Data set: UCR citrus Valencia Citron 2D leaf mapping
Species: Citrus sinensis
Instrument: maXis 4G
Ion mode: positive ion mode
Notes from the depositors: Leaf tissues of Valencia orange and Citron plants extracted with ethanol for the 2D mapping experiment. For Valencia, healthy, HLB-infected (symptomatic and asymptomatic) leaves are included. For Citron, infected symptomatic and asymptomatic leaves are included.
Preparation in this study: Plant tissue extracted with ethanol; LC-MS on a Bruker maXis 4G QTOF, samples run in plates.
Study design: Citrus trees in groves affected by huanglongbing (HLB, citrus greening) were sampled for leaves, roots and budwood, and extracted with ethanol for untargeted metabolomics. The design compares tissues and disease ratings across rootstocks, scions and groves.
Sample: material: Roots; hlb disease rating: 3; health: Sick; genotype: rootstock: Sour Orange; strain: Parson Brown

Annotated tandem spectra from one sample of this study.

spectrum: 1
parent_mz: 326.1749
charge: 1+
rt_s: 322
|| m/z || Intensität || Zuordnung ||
|| 105.0333 || 999 || C7H5O+ ||
|| 117.0720 || 46 ||  ||
|| 121.0653 || 203 || C8H9O+ ||
|| 172.0869 || 58 ||  ||
|| 187.1112 || 599 || C13H15O+ ||
|| 188.1144 || 70 ||  ||
|| 205.1218 || 326 || C13H17O2+ ||
|| 308.1644 || 713 || C20H22NO2+ (loss of H2O) ||
|| 309.1665 || 187 ||  ||
|| 326.1725 || 290 || precursor ||
//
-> Ion C20H24NO3+, likely [M+H]+ of C20H23NO3; structure open.

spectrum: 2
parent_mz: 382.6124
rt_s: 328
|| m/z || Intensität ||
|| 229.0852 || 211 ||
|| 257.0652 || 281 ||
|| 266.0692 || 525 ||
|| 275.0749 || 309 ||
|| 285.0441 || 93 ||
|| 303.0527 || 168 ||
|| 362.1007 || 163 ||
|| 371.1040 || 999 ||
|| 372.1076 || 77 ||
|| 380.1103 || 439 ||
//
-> Not annotated.

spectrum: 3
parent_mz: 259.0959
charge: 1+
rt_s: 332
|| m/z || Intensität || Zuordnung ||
|| 161.0585 || 50 || C10H9O2+ (loss of C5H6O2) ||
|| 178.0258 || 151 ||  ||
|| 189.0544 || 218 || C11H9O3+ (loss of C4H6O) ||
|| 193.0499 || 265 || C10H9O4+ (loss of C5H6) ||
|| 201.0542 || 57 || C12H9O3+ (loss of C3H6O) ||
|| 205.0478 || 102 || C11H9O4+ (loss of C4H6) ||
|| 217.0488 || 146 || C12H9O4+ (loss of C3H6) ||
|| 229.0510 || 176 || C13H9O4+ (loss of C2H6) ||
|| 252.9491 || 99 ||  ||
|| 259.0959 || 999 || precursor ||
//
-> Composition C15H15O4+; not identified further.

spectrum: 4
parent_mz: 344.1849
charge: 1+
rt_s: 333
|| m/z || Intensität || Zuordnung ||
|| 188.0707 || 159 || C11H10NO2+ ||
|| 189.0541 || 104 || C11H9O3+ ||
|| 200.0707 || 90 || C12H10NO2+ ||
|| 227.0924 || 47 ||  ||
|| 242.1172 || 999 || C15H16NO2+ ||
|| 243.1197 || 62 ||  ||
|| 259.0968 || 107 || C15H15O4+ (loss of C5H11N) ||
|| 260.1282 || 137 || C15H18NO3+ (loss of C5H8O) ||
|| 344.1860 || 940 || precursor ||
//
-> Composition C20H26NO4+; not identified further.

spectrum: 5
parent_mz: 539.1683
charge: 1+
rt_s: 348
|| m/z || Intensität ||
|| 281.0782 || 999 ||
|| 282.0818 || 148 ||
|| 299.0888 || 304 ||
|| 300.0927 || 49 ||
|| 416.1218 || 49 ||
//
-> Composition C30H28NaO8+; not identified further.

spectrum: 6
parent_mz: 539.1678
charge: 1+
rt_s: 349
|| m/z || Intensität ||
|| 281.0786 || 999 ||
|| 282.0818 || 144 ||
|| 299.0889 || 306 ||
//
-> Composition C30H28NaO8+; not identified further.

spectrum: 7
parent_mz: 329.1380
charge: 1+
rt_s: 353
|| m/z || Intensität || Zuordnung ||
|| 85.0639 || 107 || C5H9O+ ||
|| 175.0382 || 184 || C10H7O3+ ||
|| 199.0754 || 49 || C13H11O2+ ||
|| 227.0700 || 504 || C14H11O3+ ||
|| 228.0732 || 125 ||  ||
|| 229.0820 || 41 ||  ||
|| 245.0795 || 999 || C14H13O4+ (loss of C5H8O) ||
|| 246.0843 || 145 ||  ||
|| 327.1581 || 109 ||  ||
|| 329.1360 || 494 || precursor ||
//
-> Composition C19H21O5+; not identified further.
Possible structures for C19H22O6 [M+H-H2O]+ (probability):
  CC(C)CC(=O)OC1C(O)c2c(ccc3ccc(=O)oc23)OC1(C)C, p=0.13
  none of these, p=0.87

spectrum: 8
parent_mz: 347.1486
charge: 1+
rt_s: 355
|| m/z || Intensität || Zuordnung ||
|| 85.0637 || 75 || C5H9O+ ||
|| 175.0381 || 226 || C10H7O3+ ||
|| 199.0739 || 73 || C13H11O2+ ||
|| 203.0342 || 59 || C11H7O4+ ||
|| 227.0701 || 622 || C14H11O3+ ||
|| 245.0802 || 999 || C14H13O4+ ||
|| 246.0836 || 115 ||  ||
|| 329.1380 || 581 || C19H21O5+ (loss of H2O) ||
|| 330.1416 || 111 ||  ||
|| 347.1472 || 66 || precursor ||
//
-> Ion C19H23O6+, likely [M+H]+ of C19H22O6; structure open.
Possible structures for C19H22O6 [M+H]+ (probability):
  CC(C)CC(=O)OC1C(O)c2c(ccc3ccc(=O)oc23)OC1(C)C, p=0.47
  CCC(C)C(=O)OC1C(O)c2c(ccc3ccc(=O)oc23)OC1(C)C, p=0.08
  CC(C)CC(=O)OC1c2c(ccc3ccc(=O)oc23)OC(C)(C)C1O, p=0.03
  none of these, p=0.42

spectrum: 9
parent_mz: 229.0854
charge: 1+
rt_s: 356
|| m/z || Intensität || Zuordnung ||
|| 131.0513 || 30 ||  ||
|| 147.0437 || 28 || C9H7O2+ (loss of C5H6O) ||
|| 159.0437 || 54 || C10H7O2+ (loss of C4H6O) ||
|| 173.0588 || 21 || C11H9O2+ (loss of C3H4O) ||
|| 175.0395 || 194 || C10H7O3+ (loss of C4H6) ||
|| 187.0375 || 77 || C11H7O3+ (loss of C3H6) ||
|| 187.0765 || 37 || C12H11O2+ (loss of C2H2O) ||
|| 201.0531 || 42 || C12H9O3+ (loss of C2H4) ||
|| 214.0629 || 24 ||  ||
|| 229.0854 || 999 || precursor ||
//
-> Composition C14H13O3+; not identified further.

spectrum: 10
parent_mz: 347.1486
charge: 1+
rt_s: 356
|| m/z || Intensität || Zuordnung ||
|| 85.0646 || 110 || C5H9O+ ||
|| 175.0374 || 182 || C10H7O3+ ||
|| 203.0694 || 72 || C12H11O3+ ||
|| 227.0693 || 486 || C14H11O3+ ||
|| 228.0736 || 93 ||  ||
|| 245.0801 || 999 || C14H13O4+ ||
|| 246.0837 || 138 ||  ||
|| 329.1382 || 583 || C19H21O5+ (loss of H2O) ||
|| 330.1394 || 122 ||  ||
|| 347.1445 || 81 || precursor ||
//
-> Ion C19H23O6+, likely [M+H]+ of C19H22O6; structure open. Class: Coumarins and derivatives.
Possible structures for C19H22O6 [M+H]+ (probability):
  CC(C)CC(=O)OC1C(O)c2c(ccc3ccc(=O)oc23)OC1(C)C, p=0.47
  CCC(C)C(=O)OC1C(O)c2c(ccc3ccc(=O)oc23)OC1(C)C, p=0.08
  CC(C)CC(=O)OC1c2c(ccc3ccc(=O)oc23)OC(C)(C)C1O, p=0.03
  none of these, p=0.42

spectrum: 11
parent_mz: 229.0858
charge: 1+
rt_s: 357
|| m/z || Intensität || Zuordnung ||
|| 147.0452 || 17 || C9H7O2+ (loss of C5H6O) ||
|| 155.0864 || 16 || C12H11+ (loss of C2H2O3) ||
|| 159.0448 || 36 || C10H7O2+ (loss of C4H6O) ||
|| 173.0607 || 19 || C11H9O2+ (loss of C3H4O) ||
|| 175.0385 || 123 || C10H7O3+ (loss of C4H6) ||
|| 187.0385 || 81 || C11H7O3+ (loss of C3H6) ||
|| 187.0745 || 15 || C12H11O2+ (loss of C2H2O) ||
|| 201.0578 || 18 ||  ||
|| 214.0583 || 17 ||  ||
|| 229.0856 || 999 || precursor ||
//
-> Ion C14H13O3+, likely [M+H]+ of C14H12O3; structure open.
Possible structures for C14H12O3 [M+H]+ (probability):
  Seselin, CC1(C)C=Cc2c(ccc3ccc(=O)oc23)O1, p=0.19
  Xanthyletin, CC1(C)C=Cc2cc3ccc(=O)oc3cc2O1, p=0.11
  none of these, p=0.70

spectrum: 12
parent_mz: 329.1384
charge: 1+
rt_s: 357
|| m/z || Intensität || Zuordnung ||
|| 85.0638 || 117 || C5H9O+ ||
|| 175.0381 || 292 || C10H7O3+ ||
|| 217.0859 || 83 || C13H13O3+ ||
|| 227.0701 || 497 || C14H11O3+ ||
|| 228.0743 || 62 ||  ||
|| 245.0809 || 999 || C14H13O4+ (loss of C5H8O) ||
|| 246.0833 || 124 ||  ||
|| 327.1588 || 53 ||  ||
|| 329.1367 || 401 || precursor ||
//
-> Composition C19H21O5+; not identified further.
Possible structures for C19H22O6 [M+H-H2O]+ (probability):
  CC(C)CC(=O)OC1C(O)c2c(ccc3ccc(=O)oc23)OC1(C)C, p=0.13
  none of these, p=0.87

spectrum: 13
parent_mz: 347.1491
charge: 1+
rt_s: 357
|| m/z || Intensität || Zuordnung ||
|| 85.0655 || 163 || C5H9O+ ||
|| 175.0398 || 237 || C10H7O3+ ||
|| 203.0686 || 69 || C12H11O3+ ||
|| 217.0853 || 99 || C13H13O3+ ||
|| 227.0293 || 56 ||  ||
|| 227.0695 || 464 || C14H11O3+ ||
|| 245.0811 || 999 || C14H13O4+ ||
|| 246.0816 || 70 ||  ||
|| 329.1377 || 551 || C19H21O5+ (loss of H2O) ||
|| 330.1560 || 65 ||  ||
//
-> Ion C19H23O6+, likely [M+H]+ of C19H22O6; structure open. Class: Coumarins and derivatives.
Possible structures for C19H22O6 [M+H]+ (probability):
  CC(C)CC(=O)OC1C(O)c2c(ccc3ccc(=O)oc23)OC1(C)C, p=0.47
  CCC(C)C(=O)OC1C(O)c2c(ccc3ccc(=O)oc23)OC1(C)C, p=0.08
  CC(C)CC(=O)OC1c2c(ccc3ccc(=O)oc23)OC(C)(C)C1O, p=0.03
  none of these, p=0.42

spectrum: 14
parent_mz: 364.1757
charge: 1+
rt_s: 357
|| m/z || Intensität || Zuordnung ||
|| 175.0415 || 114 ||  ||
|| 227.0707 || 402 ||  ||
|| 228.0726 || 106 ||  ||
|| 245.0792 || 611 || C14H13O4+ ||
|| 246.0908 || 140 || C17H12NO+ ||
|| 329.1405 || 999 || C19H21O5+ (loss of H2O + NH3) ||
|| 330.1397 || 158 ||  ||
|| 347.1496 || 711 || C19H23O6+ (loss of NH3) ||
|| 348.1541 || 98 ||  ||
|| 362.1530 || 64 ||  ||
//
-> Ion C19H26NO6+, likely [M+NH4]+ of C19H22O6; structure open.
Possible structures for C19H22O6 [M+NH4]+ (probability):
  CC(C)CC(=O)OC1C(O)c2c(ccc3ccc(=O)oc23)OC1(C)C, p=0.34
  CC(C)CC(=O)OC1c2c(ccc3ccc(=O)oc23)OC(C)(C)C1O, p=0.08
  CCC(C)C(=O)OC1C(O)c2c(ccc3ccc(=O)oc23)OC1(C)C, p=0.06
  CCC(C)C(=O)OC1c2c(ccc3ccc(=O)oc23)OC(C)(C)C1O, p=0.03
  none of these, p=0.49

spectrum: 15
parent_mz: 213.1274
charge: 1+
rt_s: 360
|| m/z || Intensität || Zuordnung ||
|| 145.0636 || 55 || C10H9O+ (loss of C5H8) ||
|| 167.0870 || 57 ||  ||
|| 171.0803 || 183 || C12H11O+ (loss of C3H6) ||
|| 172.0837 || 57 ||  ||
|| 182.1055 || 51 ||  ||
|| 183.0793 || 79 || C13H11O+ (loss of C2H6) ||
|| 184.0864 || 49 ||  ||
|| 185.0965 || 85 || C13H13O+ (loss of C2H4) ||
|| 198.1032 || 137 ||  ||
|| 213.1271 || 999 || precursor ||
//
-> Composition C15H17O+; not identified further.

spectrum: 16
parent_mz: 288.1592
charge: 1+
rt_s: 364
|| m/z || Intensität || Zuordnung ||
|| 131.0489 || 77 || C9H7O+ ||
|| 183.0751 || 77 ||  ||
|| 187.0389 || 99 || C11H7O3+ ||
|| 189.0545 || 304 || C11H9O3+ (loss of C6H13N) ||
|| 201.0528 || 108 || C12H9O3+ (loss of C5H13N) ||
|| 211.0822 || 68 ||  ||
|| 213.0875 || 75 ||  ||
|| 220.9312 || 75 ||  ||
|| 243.0994 || 999 || C15H15O3+ (loss of C2H7N) ||
|| 244.1103 || 92 ||  ||
//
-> Composition C17H22NO3+; not identified further.

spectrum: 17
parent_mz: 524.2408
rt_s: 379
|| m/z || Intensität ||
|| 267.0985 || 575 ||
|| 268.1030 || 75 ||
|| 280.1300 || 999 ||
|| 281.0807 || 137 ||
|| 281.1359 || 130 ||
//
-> Unassigned.

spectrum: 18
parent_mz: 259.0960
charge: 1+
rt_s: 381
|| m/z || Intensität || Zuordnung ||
|| 161.0594 || 44 || C10H9O2+ (loss of C5H6O2) ||
|| 171.0798 || 23 || C12H11O+ (loss of C3H4O3) ||
|| 189.0541 || 127 || C11H9O3+ (loss of C4H6O) ||
|| 202.0885 || 28 ||  ||
|| 205.0498 || 109 || C11H9O4+ (loss of C4H6) ||
|| 217.0492 || 72 || C12H9O4+ (loss of C3H6) ||
|| 229.0490 || 143 || C13H9O4+ (loss of C2H6) ||
|| 230.0545 || 23 ||  ||
|| 244.0732 || 31 ||  ||
|| 259.0954 || 999 || precursor ||
//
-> Ion C15H15O4+, likely [M+H]+ of C15H14O4; structure open.
Possible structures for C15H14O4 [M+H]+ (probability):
  Xanthoxyletin, COc1c2c(cc3oc(=O)ccc13)OC(C)(C)C=C2, p=0.24
  5-Methoxyseselin, COc1cc2c(c3oc(=O)ccc13)C=CC(C)(C)O2, p=0.07
  none of these, p=0.69

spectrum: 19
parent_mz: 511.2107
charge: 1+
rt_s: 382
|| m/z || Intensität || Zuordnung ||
|| 240.1035 || 49 ||  ||
|| 251.0687 || 121 ||  ||
|| 265.0830 || 145 || C15H14NaO3+ ||
|| 267.0977 || 999 || C15H16NaO3+ ||
|| 268.1003 || 108 ||  ||
|| 269.0753 || 67 ||  ||
|| 269.0970 || 45 ||  ||
|| 281.0791 || 415 ||  ||
|| 282.0790 || 51 ||  ||
|| 299.0904 || 113 ||  ||
//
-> Composition C30H32NaO6+; not identified further.

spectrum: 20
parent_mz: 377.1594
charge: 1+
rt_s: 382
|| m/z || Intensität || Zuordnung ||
|| 85.0677 || 80 ||  ||
|| 205.0517 || 154 ||  ||
|| 217.0475 || 83 || C12H9O4+ ||
|| 229.0915 || 104 ||  ||
|| 242.0555 || 98 ||  ||
|| 247.0939 || 135 || C14H15O4+ ||
|| 257.0822 || 999 || C15H13O4+ ||
|| 275.0905 || 784 || C15H15O5+ ||
|| 359.1503 || 345 || C20H23O6+ (loss of H2O) ||
|| 377.1584 || 309 || precursor ||
//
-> Ion C20H25O7+, likely [M+H]+ of C20H24O7; structure open. Class: Coumarins and derivatives.

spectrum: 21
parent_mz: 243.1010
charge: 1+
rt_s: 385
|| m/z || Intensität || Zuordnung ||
|| 131.0506 || 315 ||  ||
|| 146.0689 || 64 ||  ||
|| 153.0709 || 61 || C12H9+ (loss of C3H6O3) ||
|| 159.0476 || 86 ||  ||
|| 173.0583 || 125 || C11H9O2+ (loss of C4H6O) ||
|| 189.0539 || 809 || C11H9O3+ (loss of C4H6) ||
|| 201.0530 || 96 || C12H9O3+ (loss of C3H6) ||
|| 213.0562 || 114 || C13H9O3+ (loss of C2H6) ||
|| 227.0662 || 84 ||  ||
|| 243.1024 || 999 || precursor ||
//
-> Composition C15H15O3+; not identified further.

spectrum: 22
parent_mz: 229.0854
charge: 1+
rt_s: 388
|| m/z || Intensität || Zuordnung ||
|| 131.0455 || 12 ||  ||
|| 159.0470 || 25 ||  ||
|| 175.0387 || 135 || C10H7O3+ (loss of C4H6) ||
|| 176.0404 || 14 ||  ||
|| 187.0381 || 80 || C11H7O3+ (loss of C3H6) ||
|| 187.0749 || 28 || C12H11O2+ (loss of C2H2O) ||
|| 189.0487 || 13 ||  ||
|| 201.0535 || 34 || C12H9O3+ (loss of C2H4) ||
|| 214.0611 || 23 ||  ||
|| 229.0851 || 999 || precursor ||
//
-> Ion C14H13O3+, likely [M+H]+ of C14H12O3; structure open.
Possible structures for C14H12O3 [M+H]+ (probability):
  Seselin, CC1(C)C=Cc2c(ccc3ccc(=O)oc23)O1, p=0.10
  Xanthyletin, CC1(C)C=Cc2cc3ccc(=O)oc3cc2O1, p=0.10
  none of these, p=0.80

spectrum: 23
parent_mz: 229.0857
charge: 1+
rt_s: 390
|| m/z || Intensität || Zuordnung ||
|| 131.0500 || 25 || C9H7O+ (loss of C5H6O2) ||
|| 147.0423 || 20 ||  ||
|| 159.0454 || 29 ||  ||
|| 175.0385 || 117 || C10H7O3+ (loss of C4H6) ||
|| 187.0386 || 67 || C11H7O3+ (loss of C3H6) ||
|| 187.0748 || 33 || C12H11O2+ (loss of C2H2O) ||
|| 201.0530 || 33 || C12H9O3+ (loss of C2H4) ||
|| 213.0546 || 35 || C13H9O3+ (loss of CH4) ||
|| 214.0632 || 23 ||  ||
|| 229.0852 || 999 || precursor ||
//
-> Composition C14H13O3+; not identified further.

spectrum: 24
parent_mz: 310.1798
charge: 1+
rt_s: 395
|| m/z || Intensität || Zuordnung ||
|| 105.0334 || 476 || C7H5O+ ||
|| 106.0366 || 42 ||  ||
|| 121.0644 || 604 || C8H9O+ ||
|| 122.0666 || 67 ||  ||
|| 189.1262 || 160 || C13H17O+ ||
|| 242.1168 || 999 || C15H16NO2+ (loss of C5H8) ||
|| 243.1203 || 132 ||  ||
|| 310.1796 || 396 || precursor ||
//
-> Composition C20H24NO2+; not identified further.

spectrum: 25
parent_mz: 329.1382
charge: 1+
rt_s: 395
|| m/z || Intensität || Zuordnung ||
|| 85.0631 || 95 ||  ||
|| 155.0857 || 120 || C12H11+ ||
|| 175.0388 || 148 || C10H7O3+ ||
|| 199.0748 || 300 || C13H11O2+ ||
|| 227.0703 || 999 || C14H11O3+ ||
|| 228.0715 || 104 ||  ||
|| 239.0710 || 104 || C15H11O3+ (loss of C4H10O2) ||
|| 245.0805 || 364 || C14H13O4+ (loss of C5H8O) ||
|| 271.1009 || 72 ||  ||
|| 327.1612 || 225 ||  ||
//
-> Composition C19H21O5+; not identified further. Class: Coumarins and derivatives.
Possible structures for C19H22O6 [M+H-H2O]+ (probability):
  CC(C)CC(=O)OC1C(O)c2c(ccc3ccc(=O)oc23)OC1(C)C, p=0.08
  CC(C)CC(=O)OC1c2c(ccc3ccc(=O)oc23)OC(C)(C)C1O, p=0.05
  none of these, p=0.87

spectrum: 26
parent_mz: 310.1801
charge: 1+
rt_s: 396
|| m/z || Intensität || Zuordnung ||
|| 105.0334 || 686 || C7H5O+ ||
|| 106.0364 || 44 ||  ||
|| 121.0649 || 723 || C8H9O+ ||
|| 122.0688 || 68 ||  ||
|| 189.1283 || 104 || C13H17O+ ||
|| 242.1182 || 999 || C15H16NO2+ (loss of C5H8) ||
|| 243.1201 || 112 ||  ||
|| 310.1824 || 345 || precursor ||
//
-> Composition C20H24NO2+; not identified further.

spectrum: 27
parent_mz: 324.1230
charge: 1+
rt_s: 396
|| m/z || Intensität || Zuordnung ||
|| 266.0821 || 33 || C16H12NO3+ (loss of C3H6O) ||
|| 268.0620 || 73 || C15H10NO4+ (loss of C4H8) ||
|| 292.0934 || 18 ||  ||
|| 294.0749 || 345 || C17H12NO4+ (loss of C2H6) ||
|| 295.0796 || 67 ||  ||
|| 306.1159 || 14 ||  ||
|| 309.0988 || 38 ||  ||
|| 324.1229 || 999 || precursor ||
//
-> Composition C19H18NO4+; not identified further. Class: Quinolines and derivatives.

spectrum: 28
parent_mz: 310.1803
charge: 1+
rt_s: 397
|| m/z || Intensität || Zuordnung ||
|| 105.0333 || 679 || C7H5O+ ||
|| 121.0648 || 480 || C8H9O+ ||
|| 189.1262 || 150 || C13H17O+ ||
|| 207.1393 || 258 || C13H19O2+ ||
|| 229.0857 || 57 ||  ||
|| 242.1171 || 999 || C15H16NO2+ (loss of C5H8) ||
|| 243.1196 || 165 ||  ||
|| 267.0982 || 140 ||  ||
|| 298.0981 || 94 ||  ||
|| 310.1788 || 261 || precursor ||
//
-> Composition C20H24NO2+; not identified further. Class: Benzene and substituted derivatives.

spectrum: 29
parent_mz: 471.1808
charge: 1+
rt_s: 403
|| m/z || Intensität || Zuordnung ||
|| 175.0392 || 269 || C10H7O3+ ||
|| 189.0543 || 659 || C11H9O3+ ||
|| 203.0701 || 346 || C12H11O3+ ||
|| 215.0700 || 109 || C13H11O3+ ||
|| 255.1030 || 117 || C16H15O3+ ||
|| 269.1185 || 169 || C17H17O3+ ||
|| 283.1298 || 119 ||  ||
|| 297.1482 || 148 || C19H21O3+ ||
|| 349.0724 || 109 || C20H13O6+ ||
|| 471.1810 || 999 || precursor ||
//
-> Ion C29H27O6+, likely [M+H]+ of C29H26O6; structure open.

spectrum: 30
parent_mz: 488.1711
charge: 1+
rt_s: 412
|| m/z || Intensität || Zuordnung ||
|| 201.0419 || 64 ||  ||
|| 229.0351 || 34 ||  ||
|| 244.0599 || 449 ||  ||
|| 245.0655 || 54 ||  ||
|| 272.0549 || 651 ||  ||
|| 273.0602 || 136 ||  ||
|| 274.0699 || 45 ||  ||
|| 470.1576 || 70 || C21H21FN7O5+ (loss of H2O) ||
|| 471.1620 || 28 ||  ||
|| 488.1697 || 999 || precursor ||
//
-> Level 4: C21H22FN7O6 | [M+H]+.
